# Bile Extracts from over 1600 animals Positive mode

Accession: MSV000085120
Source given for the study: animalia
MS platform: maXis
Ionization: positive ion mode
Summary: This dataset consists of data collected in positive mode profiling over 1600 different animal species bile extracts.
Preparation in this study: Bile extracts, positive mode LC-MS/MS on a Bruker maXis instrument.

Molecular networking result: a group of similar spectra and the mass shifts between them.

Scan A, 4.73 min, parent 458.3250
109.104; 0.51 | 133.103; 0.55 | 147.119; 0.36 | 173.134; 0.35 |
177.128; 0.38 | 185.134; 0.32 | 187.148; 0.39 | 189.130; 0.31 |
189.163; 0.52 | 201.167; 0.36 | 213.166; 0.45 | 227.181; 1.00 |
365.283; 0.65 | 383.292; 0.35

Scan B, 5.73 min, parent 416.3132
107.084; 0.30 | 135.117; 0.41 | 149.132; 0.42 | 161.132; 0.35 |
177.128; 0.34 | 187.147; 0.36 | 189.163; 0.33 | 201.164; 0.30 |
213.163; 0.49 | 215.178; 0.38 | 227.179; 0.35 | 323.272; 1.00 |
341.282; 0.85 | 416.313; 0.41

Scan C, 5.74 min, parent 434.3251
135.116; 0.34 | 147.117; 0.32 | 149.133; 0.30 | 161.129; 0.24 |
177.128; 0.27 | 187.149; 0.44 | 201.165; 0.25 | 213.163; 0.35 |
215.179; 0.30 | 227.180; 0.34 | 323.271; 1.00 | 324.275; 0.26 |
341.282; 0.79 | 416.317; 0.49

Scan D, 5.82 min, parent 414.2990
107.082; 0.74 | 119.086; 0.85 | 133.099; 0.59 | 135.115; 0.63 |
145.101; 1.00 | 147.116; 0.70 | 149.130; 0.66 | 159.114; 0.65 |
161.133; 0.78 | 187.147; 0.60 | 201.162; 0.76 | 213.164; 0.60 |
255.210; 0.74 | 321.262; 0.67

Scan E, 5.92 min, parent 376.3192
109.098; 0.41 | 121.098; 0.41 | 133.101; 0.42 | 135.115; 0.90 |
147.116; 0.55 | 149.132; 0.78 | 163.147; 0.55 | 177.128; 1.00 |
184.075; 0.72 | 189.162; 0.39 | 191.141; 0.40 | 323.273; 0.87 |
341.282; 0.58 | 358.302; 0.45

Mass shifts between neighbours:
C - B: 18.012 (+H2O)
B - E: 39.994 (+C2O)
A - B: 42.012 (+C2H2O)
B - D: 2.014 (+H2)

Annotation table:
C: Tentative: Glycolithocholic acid (C26H43NO4, [M+H]+), CC12CCC3C(CCC4CC(O)CCC43C)C1CCC2C(C)CCC(=O)NCC(=O)O, or a close isomer. Compound class: Lipids and lipid-like molecules / Steroids and steroid derivatives.
B: Composition C26H42NO3+; not identified further. Likely class: Steroids and steroid derivatives.
E: Level 4: C24H41NO2 | [M+H]+.
A: Composition C28H44NO4+; not identified further.
D: Composition C26H40NO3+; not identified further. Likely class: Steroids and steroid derivatives.
